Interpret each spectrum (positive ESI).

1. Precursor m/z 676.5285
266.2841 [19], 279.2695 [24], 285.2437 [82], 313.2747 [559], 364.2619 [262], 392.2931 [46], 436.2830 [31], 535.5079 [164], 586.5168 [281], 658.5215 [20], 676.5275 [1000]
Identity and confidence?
[M+H]+ of C37H74NO7P. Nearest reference: PE O-32:1; the fit is partial. It comes off at 7.0 min.
Assigned peaks: 266.2841 C18H36N+; 285.2437 C17H33O3+; 313.2747 C19H37O3+; 392.2931 C20H43NO4P+; 676.5275 precursor

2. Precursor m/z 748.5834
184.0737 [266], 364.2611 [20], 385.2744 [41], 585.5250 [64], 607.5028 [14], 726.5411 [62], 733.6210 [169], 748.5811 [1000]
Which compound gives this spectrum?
Fragments are those of a phosphatidylcholine. Mass fits PC 33:0, C41H82NO8P, as [M+H]+. It comes off at 6.7 min.
Assigned peaks: 184.0737 C5H15NO4P+; 364.2611 C18H39NO4P+; 585.5250 C39H69O3+ (C2H14NO5P lost); 748.5811 precursor

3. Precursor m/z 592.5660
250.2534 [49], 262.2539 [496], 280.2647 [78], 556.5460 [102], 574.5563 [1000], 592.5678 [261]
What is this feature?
The ion is C38H74NO3+. Confidence 1.00. It comes off at 7.5 min.
Assigned peaks: 250.2534 C17H32N+; 262.2539 C18H32N+; 280.2647 C18H34NO+; 556.5460 C38H70NO+ (2 H2O lost); 574.5563 C38H72NO2+ (H2O lost); 592.5678 precursor

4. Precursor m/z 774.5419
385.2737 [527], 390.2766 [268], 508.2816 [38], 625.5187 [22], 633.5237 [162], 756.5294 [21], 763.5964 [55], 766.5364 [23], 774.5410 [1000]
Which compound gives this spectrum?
The ion is C45H77NO7P+. Likely class: Glycerophospholipids. Confidence 1.00. It comes off at 6.6 min.
Assigned peaks: 390.2766 C20H41NO4P+; 508.2816 C27H43NO6P+; 756.5294 C45H75NO6P+ (H2O lost); 774.5410 precursor

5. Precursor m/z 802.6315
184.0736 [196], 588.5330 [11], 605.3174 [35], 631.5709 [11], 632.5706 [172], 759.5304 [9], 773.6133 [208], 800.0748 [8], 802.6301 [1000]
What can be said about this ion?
Lipid: PC 37:1 (C45H88NO8P, [M+H]+). It comes off at 7.4 min.
Assigned peaks: 184.0736 C5H15NO4P+; 632.5706 C37H79NO4P+ (C8H10O4 lost); 773.6133 C44H86O8P+ (CH3N lost); 802.6301 precursor

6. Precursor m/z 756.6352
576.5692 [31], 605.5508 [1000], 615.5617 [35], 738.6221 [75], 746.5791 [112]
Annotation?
The ion is C44H86NO8+. Confidence 0.94. It comes off at 7.3 min.
Assigned peaks: 605.5508 C39H73O4+ (C5H13NO4 lost); 738.6221 C44H84NO7+ (H2O lost)

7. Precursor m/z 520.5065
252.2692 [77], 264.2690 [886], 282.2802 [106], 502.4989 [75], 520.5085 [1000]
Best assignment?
The ion is C34H66NO2+. Likely class: Sphingolipids. Confidence 1.00. It comes off at 6.8 min.
Assigned peaks: 252.2692 C17H34N+; 264.2690 C18H34N+; 282.2802 C18H36NO+; 502.4989 C34H64NO+ (H2O lost); 520.5085 precursor

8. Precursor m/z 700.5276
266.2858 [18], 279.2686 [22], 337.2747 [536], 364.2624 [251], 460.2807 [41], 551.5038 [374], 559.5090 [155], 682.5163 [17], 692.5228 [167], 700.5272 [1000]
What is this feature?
The ion is C39H75NO7P+. Likely class: Glycerophospholipids. Confidence 1.00. It comes off at 6.7 min.
Assigned peaks: 279.2686 C19H35O+; 337.2747 C21H37O3+; 460.2807 C23H43NO6P+; 551.5038 C35H67O4+ (C4H8NO3P lost); 559.5090 C37H67O3+ (C2H8NO4P lost); 700.5272 precursor

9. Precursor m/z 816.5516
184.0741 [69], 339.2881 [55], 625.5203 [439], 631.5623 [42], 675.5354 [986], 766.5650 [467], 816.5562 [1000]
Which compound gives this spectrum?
The ion is C47H79NO8P+. Likely class: Glycerophospholipids. Confidence 0.96. It comes off at 6.5 min.
Assigned peaks: 184.0741 C5H15NO4P+; 339.2881 C21H39O3+; 675.5354 C45H71O4+ (C2H8NO4P lost); 816.5562 precursor

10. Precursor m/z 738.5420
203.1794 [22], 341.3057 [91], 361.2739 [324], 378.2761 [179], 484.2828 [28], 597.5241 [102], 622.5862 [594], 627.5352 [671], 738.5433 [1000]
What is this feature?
Ion formula probably C42H77NO7P+. It comes off at 6.9 min.
Assigned peaks: 341.3057 C21H41O3+; 361.2739 C23H37O3+; 378.2761 C19H41NO4P+; 484.2828 C25H43NO6P+; 597.5241 C40H69O3+ (C2H8NO4P lost); 627.5352 C41H71O4+ (CH6NO3P lost); 738.5433 precursor

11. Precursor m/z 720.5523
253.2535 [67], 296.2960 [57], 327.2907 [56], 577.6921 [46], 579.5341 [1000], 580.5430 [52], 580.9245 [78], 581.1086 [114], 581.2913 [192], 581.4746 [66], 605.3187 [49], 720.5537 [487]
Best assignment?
PE 34:0, C39H78NO8P, [M+H]+; phosphatidylethanolamine by its class-specific fragments. Only the total of carbons and double bonds is known. It comes off at 7.2 min.
Assigned peaks: 253.2535 C17H33O+; 296.2960 C19H38NO+; 327.2907 C20H39O3+; 579.5341 C37H71O4+ (C2H8NO4P lost); 720.5537 precursor

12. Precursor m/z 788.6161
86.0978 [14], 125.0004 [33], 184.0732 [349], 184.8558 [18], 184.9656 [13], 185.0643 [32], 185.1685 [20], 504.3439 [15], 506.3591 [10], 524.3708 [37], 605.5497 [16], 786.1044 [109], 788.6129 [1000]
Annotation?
Level 3: PC 36:1 | C44H86NO8P | [M+H]+. It comes off at 7.1 min.
Assigned peaks: 125.0004 C2H6O4P+; 184.0732 C5H15NO4P+; 504.3439 C26H51NO6P+; 524.3708 C26H55NO7P+; 605.5497 C39H73O4+ (C5H14NO4P lost); 788.6129 precursor

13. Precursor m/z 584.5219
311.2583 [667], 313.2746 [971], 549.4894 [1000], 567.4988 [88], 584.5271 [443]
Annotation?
Level 3: DG 16:0_16:1 | C35H66O5 | [M+NH4]+. It comes off at 7.5 min.
Assigned peaks: 311.2583 C19H35O3+; 313.2746 C19H37O3+; 549.4894 C35H65O4+ (H2O + NH3 lost); 567.4988 C35H67O5+ (NH3 lost); 584.5271 precursor

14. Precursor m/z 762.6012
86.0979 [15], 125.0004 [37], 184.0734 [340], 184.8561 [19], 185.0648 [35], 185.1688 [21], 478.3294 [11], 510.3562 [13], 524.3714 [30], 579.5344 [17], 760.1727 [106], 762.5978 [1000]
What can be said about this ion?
[M+H]+ of PC 34:0, C42H84NO8P (rule-based lipid annotation). Sum composition; the individual chains are not resolved. It comes off at 7.0 min.
Assigned peaks: 86.0979 C5H12N+; 125.0004 C2H6O4P+; 184.0734 C5H15NO4P+; 524.3714 C26H55NO7P+; 579.5344 C37H71O4+ (C5H14NO4P lost); 762.5978 precursor

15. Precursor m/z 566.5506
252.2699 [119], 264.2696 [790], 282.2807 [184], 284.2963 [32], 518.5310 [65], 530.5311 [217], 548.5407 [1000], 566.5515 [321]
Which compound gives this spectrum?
[M+H]+ of Cer 18:1;O2/18:0, C36H71NO3 (rule-based lipid annotation). It comes off at 7.3 min.
Assigned peaks: 252.2699 C17H34N+; 264.2696 C18H34N+; 282.2807 C18H36NO+; 518.5310 C35H68NO+ (CH4O2 lost); 530.5311 C36H68NO+ (2 H2O lost); 548.5407 C36H70NO2+ (H2O lost); 566.5515 precursor

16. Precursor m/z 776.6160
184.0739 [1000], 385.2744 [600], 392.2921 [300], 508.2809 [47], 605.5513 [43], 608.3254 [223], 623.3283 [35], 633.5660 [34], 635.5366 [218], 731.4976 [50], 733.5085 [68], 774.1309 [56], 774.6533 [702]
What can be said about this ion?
phosphatidylcholine; PC 35:0; C43H86NO8P; [M+H]+. Sum composition; the individual chains are not resolved. It comes off at 7.3 min.
Assigned peaks: 184.0739 C5H15NO4P+; 392.2921 C20H43NO4P+; 605.5513 C39H73O4+ (C4H14NO4P lost); 635.5366 C36H76O6P+ (C7H11NO2 lost)

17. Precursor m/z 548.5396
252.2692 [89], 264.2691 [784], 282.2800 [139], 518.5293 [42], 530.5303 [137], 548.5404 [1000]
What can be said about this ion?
The ion is C36H70NO2+. Likely class: Sphingolipids. Confidence 1.00. It comes off at 7.4 min.
Assigned peaks: 252.2692 C17H34N+; 264.2691 C18H34N+; 282.2800 C18H36NO+; 518.5293 C35H68NO+ (CH2O lost); 530.5303 C36H68NO+ (H2O lost); 548.5404 precursor

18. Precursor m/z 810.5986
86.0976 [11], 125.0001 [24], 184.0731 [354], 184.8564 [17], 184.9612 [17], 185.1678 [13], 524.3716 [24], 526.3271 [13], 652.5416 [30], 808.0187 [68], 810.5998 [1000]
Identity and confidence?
PC 38:4, C46H84NO8P, [M+H]+; phosphatidylcholine by its class-specific fragments. It comes off at 6.8 min.
Assigned peaks: 125.0001 C2H6O4P+; 184.0731 C5H15NO4P+; 524.3716 C26H55NO7P+; 810.5998 precursor

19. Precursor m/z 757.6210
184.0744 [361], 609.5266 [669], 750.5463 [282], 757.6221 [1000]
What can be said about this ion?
Lipid: SM 38:2;O2 (C43H85N2O6P, [M+H]+). It comes off at 6.6 min.
Assigned peaks: 184.0744 C5H15NO4P+; 757.6221 precursor

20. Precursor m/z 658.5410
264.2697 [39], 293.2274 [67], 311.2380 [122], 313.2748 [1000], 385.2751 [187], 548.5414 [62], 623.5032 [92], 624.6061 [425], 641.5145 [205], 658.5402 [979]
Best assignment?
[M+NH4]+ of DG 16:0_22:6, C41H68O5 (rule-based lipid annotation). It comes off at 7.3 min.
Assigned peaks: 293.2274 C22H29+; 311.2380 C22H31O+; 313.2748 C19H37O3+; 385.2751 C25H37O3+; 623.5032 C41H67O4+ (H2O + NH3 lost); 641.5145 C41H69O5+ (NH3 lost); 658.5402 precursor

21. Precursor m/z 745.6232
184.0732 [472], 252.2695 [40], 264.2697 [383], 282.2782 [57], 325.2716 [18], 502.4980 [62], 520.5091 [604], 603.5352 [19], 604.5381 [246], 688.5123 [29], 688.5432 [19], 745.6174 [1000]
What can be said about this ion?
Level 3: SM 37:1;O2 | C42H85N2O6P | [M+H]+. It comes off at 6.8 min.
Assigned peaks: 184.0732 C5H15NO4P+; 252.2695 C17H34N+; 264.2697 C18H34N+; 282.2782 C18H36NO+; 502.4980 C34H64NO+; 520.5091 C34H66NO2+; 745.6174 precursor

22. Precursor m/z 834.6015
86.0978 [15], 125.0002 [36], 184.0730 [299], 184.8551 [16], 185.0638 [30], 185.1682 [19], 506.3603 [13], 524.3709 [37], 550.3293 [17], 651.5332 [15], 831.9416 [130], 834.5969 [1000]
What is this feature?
Level 3: PC 40:6 | C48H84NO8P | [M+H]+. Sum composition; the individual chains are not resolved. It comes off at 6.6 min.
Assigned peaks: 86.0978 C5H12N+; 125.0002 C2H6O4P+; 184.0730 C5H15NO4P+; 506.3603 C26H53NO6P+; 550.3293 C30H49NO6P+; 834.5969 precursor

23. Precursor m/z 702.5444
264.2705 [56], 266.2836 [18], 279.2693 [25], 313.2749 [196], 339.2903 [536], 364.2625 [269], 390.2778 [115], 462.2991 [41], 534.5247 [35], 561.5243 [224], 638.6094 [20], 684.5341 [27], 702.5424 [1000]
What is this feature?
Ion C39H77NO7P+, likely [M+H]+ of C39H76NO7P; structure open. Likely class: Glycerophospholipids. Confidence 0.99. It comes off at 7.0 min.
Assigned peaks: 264.2705 C18H34N+; 279.2693 C19H35O+; 313.2749 C19H37O3+; 339.2903 C21H39O3+; 390.2778 C20H41NO4P+; 462.2991 C23H45NO6P+; 534.5247 C35H68NO2+ (C4H9O5P lost); 561.5243 C37H69O3+ (C2H8NO4P lost); 684.5341 C39H75NO6P+ (H2O lost); 702.5424 precursor

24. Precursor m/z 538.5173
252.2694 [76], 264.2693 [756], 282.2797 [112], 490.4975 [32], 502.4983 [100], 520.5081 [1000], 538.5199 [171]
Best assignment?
Lipid: Cer 18:1;O2/16:0 (C34H67NO3, [M+H]+). It comes off at 6.7 min.
Assigned peaks: 252.2694 C17H34N+; 264.2693 C18H34N+; 282.2797 C18H36NO+; 502.4983 C34H64NO+ (2 H2O lost); 520.5081 C34H66NO2+ (H2O lost); 538.5199 precursor

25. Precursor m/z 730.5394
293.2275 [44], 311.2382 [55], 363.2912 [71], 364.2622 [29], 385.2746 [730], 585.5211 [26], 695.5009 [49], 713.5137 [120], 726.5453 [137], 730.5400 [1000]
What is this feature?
Lipid: DG 22:6_22:6 (C47H68O5, [M+NH4]+). It comes off at 6.9 min.
Assigned peaks: 293.2275 C22H29+; 311.2382 C22H31O+; 363.2912 C23H39O3+; 385.2746 C25H37O3+; 695.5009 C47H67O4+ (H2O + NH3 lost); 713.5137 C47H69O5+ (NH3 lost); 730.5400 precursor

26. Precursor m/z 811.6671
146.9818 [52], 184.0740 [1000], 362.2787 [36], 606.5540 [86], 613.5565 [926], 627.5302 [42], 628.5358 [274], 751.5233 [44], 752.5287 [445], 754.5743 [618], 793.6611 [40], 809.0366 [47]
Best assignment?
Ion C47H92N2O6P+, likely [M+H]+ of C47H91N2O6P; structure open. Confidence 1.00. It comes off at 7.3 min.
Assigned peaks: 184.0740 C5H15NO4P+

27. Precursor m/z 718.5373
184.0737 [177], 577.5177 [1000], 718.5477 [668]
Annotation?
The ion is C39H77NO8P+. Confidence 1.00. It comes off at 6.7 min.
Assigned peaks: 184.0737 C5H15NO4P+; 577.5177 C37H69O4+ (C2H8NO4P lost); 718.5477 precursor

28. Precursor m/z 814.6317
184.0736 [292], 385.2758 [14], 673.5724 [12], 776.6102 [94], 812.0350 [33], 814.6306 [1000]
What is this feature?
phosphatidylcholine; PC 38:2; C46H88NO8P; [M+H]+. It comes off at 7.3 min.
Assigned peaks: 184.0736 C5H15NO4P+; 385.2758 C25H37O3+; 673.5724 C43H78O3P+ (C3H11NO5 lost); 814.6306 precursor

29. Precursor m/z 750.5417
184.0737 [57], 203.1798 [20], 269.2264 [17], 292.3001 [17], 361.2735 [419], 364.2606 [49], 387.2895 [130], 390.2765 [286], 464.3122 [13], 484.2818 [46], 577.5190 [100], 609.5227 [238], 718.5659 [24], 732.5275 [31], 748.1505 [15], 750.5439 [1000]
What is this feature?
The ion is C43H77NO7P+. Likely class: Glycerophospholipids. Confidence 0.99. It comes off at 6.7 min.
Assigned peaks: 184.0737 C5H15NO4P+; 203.1798 C15H23+; 269.2264 C20H29+; 292.3001 C20H38N+; 361.2735 C23H37O3+; 364.2606 C18H39NO4P+; 387.2895 C25H39O3+; 390.2765 C20H41NO4P+; 484.2818 C25H43NO6P+; 577.5190 C37H69O4+ (C6H8NO3P lost); 750.5439 precursor

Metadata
Organism or sample type: Mus musculus
Material: retinal tissue
Sex: male
Method: QTOF positive mode
Time: 1 year old
Study: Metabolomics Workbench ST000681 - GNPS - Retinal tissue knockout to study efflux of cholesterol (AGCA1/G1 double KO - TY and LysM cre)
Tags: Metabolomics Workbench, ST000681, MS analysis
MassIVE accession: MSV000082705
